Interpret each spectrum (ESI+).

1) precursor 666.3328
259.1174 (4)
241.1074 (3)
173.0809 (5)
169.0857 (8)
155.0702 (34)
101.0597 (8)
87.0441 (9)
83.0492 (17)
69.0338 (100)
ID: Likely formula C30H48O15 ([M+NH4]+, ion C30H52NO15+). Class: Carboxylic acids and derivatives. Observed at 5.9 min.
Fragment ions: m/z 69.0338 C4H5O+; m/z 83.0492 C5H7O+; m/z 87.0441 C4H7O2+; m/z 101.0597 C5H9O2+; m/z 155.0702 C8H11O3+; m/z 169.0857 C9H13O3+; m/z 173.0809 C8H13O4+; m/z 259.1174 C12H19O6+

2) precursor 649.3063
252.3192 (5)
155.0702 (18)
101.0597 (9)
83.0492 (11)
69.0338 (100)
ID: The ion is C30H49O15+. This ion alone may not settle the call. Observed at 5.9 min.
Fragment ions: m/z 69.0338 C4H5O+; m/z 83.0492 C5H7O+; m/z 101.0597 C5H9O2+; m/z 155.0702 C8H11O3+

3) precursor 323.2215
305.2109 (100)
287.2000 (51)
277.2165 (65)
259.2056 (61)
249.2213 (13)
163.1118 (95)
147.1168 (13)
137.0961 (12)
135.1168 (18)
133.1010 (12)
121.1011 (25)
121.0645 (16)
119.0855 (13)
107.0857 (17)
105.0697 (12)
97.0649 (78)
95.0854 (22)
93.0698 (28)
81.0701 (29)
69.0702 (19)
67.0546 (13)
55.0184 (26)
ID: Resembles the [M+H-2H2O]+ spectrum of bempedoic acid (CC(C)(CCCCCC(O)CCCCCC(C)(C)C(=O)O)C(=O)O, m/z 309.2424); the precursor differs by +O -H2. That gives C19H31O4+. Treat the relationship as a lead only. Observed at 5.9 min.
Fragment ions: m/z 67.0546 C5H7+; m/z 69.0702 C5H9+; m/z 81.0701 C6H9+; m/z 93.0698 C7H9+; m/z 95.0854 C7H11+; m/z 97.0649 C6H9O+; m/z 105.0697 C8H9+; m/z 107.0857 C8H11+; m/z 119.0855 C9H11+; m/z 121.0645 C8H9O+; m/z 121.1011 C9H13+; m/z 135.1168 C10H15+; m/z 137.0961 C9H13O+; m/z 147.1168 C11H15+; m/z 163.1118 C11H15O+; m/z 249.2213 C17H29O+ (loss of C2H2O3); m/z 259.2056 C18H27O+ (loss of CH2O2 + H2O); m/z 277.2165 C18H29O2+ (loss of CH2O2); m/z 287.2000 C19H27O2+ (loss of 2 H2O); m/z 305.2109 C19H29O3+ (loss of H2O)

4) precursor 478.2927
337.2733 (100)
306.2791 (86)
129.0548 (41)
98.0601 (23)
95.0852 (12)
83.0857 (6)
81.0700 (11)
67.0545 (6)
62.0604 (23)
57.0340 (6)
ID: Fragments are those of a lysophosphatidylethanolamine. Mass fits LPE 18:2, C23H44NO7P, as [M+H]+. Observed at 6.0 min.
Fragment ions: m/z 57.0340 C3H5O+; m/z 62.0604 C2H8NO+; m/z 67.0545 C5H7+; m/z 81.0700 C6H9+; m/z 83.0857 C6H11+; m/z 95.0852 C7H11+; m/z 98.0601 C5H8NO+; m/z 129.0548 C6H9O3+; m/z 306.2791 C20H36NO+; m/z 337.2733 C21H37O3+

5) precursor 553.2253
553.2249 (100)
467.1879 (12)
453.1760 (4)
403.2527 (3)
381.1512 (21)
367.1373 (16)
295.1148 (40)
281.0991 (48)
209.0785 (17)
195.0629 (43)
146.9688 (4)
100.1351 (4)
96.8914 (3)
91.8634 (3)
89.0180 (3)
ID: Likely formula C25H38O12 ([M+Na]+, ion C25H38NaO12+). Observed at 6.1 min.
Fragment ions: m/z 195.0629 C8H12NaO4+; m/z 209.0785 C9H14NaO4+; m/z 281.0991 C12H18NaO6+; m/z 295.1148 C13H20NaO6+; m/z 367.1373 C16H24NaO8+; m/z 381.1512 C17H26NaO8+; m/z 453.1760 C22H29O10+; m/z 467.1879 C21H32NaO10+ (loss of C4H6O2); m/z 553.2249 precursor
Candidates for C25H38O12 [M+Na]+, with the chance of each: CC1CCC(=O)OC(C)CC(=O)OC(C)CC(=O)OC(C)CC(=O)OC(C)CC(=O)OC(C)CC(=O)O1 (in silico), p=0.12; CCC1CC(=O)OC(C)CC(=O)OC(C)CC(=O)OC(C)CC(=O)OC(C)CC(=O)OC(C)CC(=O)O1 (in silico), p=0.07; something else, p=0.81

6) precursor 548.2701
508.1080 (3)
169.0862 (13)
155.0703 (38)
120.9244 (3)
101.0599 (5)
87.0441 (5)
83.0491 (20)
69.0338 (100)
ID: Likely formula C25H38O12 ([M+NH4]+, ion C25H42NO12+). This ion alone may not settle the call. Observed at 6.1 min.
Fragment ions: m/z 69.0338 C4H5O+; m/z 83.0491 C5H7O+; m/z 87.0441 C4H7O2+; m/z 101.0599 C5H9O2+; m/z 155.0703 C8H11O3+; m/z 169.0862 C9H13O3+

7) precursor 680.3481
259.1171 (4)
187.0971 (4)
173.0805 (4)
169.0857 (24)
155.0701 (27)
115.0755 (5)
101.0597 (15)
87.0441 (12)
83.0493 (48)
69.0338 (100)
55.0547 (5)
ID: Likely formula C31H50O15 ([M+NH4]+, ion C31H54NO15+). Class: Carboxylic acids and derivatives. Observed at 6.1 min.
Fragment ions: m/z 55.0547 C4H7+; m/z 69.0338 C4H5O+; m/z 83.0493 C5H7O+; m/z 87.0441 C4H7O2+; m/z 101.0597 C5H9O2+; m/z 115.0755 C6H11O2+; m/z 155.0701 C8H11O3+; m/z 169.0857 C9H13O3+; m/z 173.0805 C8H13O4+; m/z 187.0971 C9H15O4+; m/z 259.1171 C12H19O6+

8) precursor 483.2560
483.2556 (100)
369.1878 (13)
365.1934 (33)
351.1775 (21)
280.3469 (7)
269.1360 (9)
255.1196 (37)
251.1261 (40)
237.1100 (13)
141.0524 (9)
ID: Likely formula C23H40O9 ([M+Na]+, ion C23H40NaO9+). Observed at 6.2 min.
Fragment ions: m/z 141.0524 C5H10NaO3+; m/z 237.1100 C11H18NaO4+; m/z 251.1261 C12H20NaO4+; m/z 255.1196 C11H20NaO5+; m/z 269.1360 C12H22NaO5+; m/z 351.1775 C17H28NaO6+; m/z 365.1934 C18H30NaO6+; m/z 369.1878 C17H30NaO7+; m/z 483.2556 precursor

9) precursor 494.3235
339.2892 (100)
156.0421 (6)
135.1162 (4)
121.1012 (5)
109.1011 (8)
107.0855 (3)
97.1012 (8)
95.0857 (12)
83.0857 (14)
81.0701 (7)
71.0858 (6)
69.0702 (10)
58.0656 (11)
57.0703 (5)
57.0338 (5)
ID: Likely formula C24H48NO7P ([M+H]+, ion C24H49NO7P+). Class: Glycerophospholipids. Observed at 6.4 min.
Fragment ions: m/z 57.0338 C3H5O+; m/z 57.0703 C4H9+; m/z 58.0656 C3H8N+; m/z 69.0702 C5H9+; m/z 71.0858 C5H11+; m/z 81.0701 C6H9+; m/z 83.0857 C6H11+; m/z 95.0857 C7H11+; m/z 97.1012 C7H13+; m/z 109.1011 C8H13+; m/z 121.1012 C9H13+; m/z 156.0421 C3H11NO4P+; m/z 339.2892 C21H39O3+
Candidates for C24H48NO7P [M+H]+, with the chance of each: CCCCCCCCC=CCCCCCCCC(=O)OCC(O)COP(=O)(O)OCCNC (in silico), p=0.12; something else, p=0.88

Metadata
Source given for the study: environmental samples
Instrument: Q Exactive
Preparation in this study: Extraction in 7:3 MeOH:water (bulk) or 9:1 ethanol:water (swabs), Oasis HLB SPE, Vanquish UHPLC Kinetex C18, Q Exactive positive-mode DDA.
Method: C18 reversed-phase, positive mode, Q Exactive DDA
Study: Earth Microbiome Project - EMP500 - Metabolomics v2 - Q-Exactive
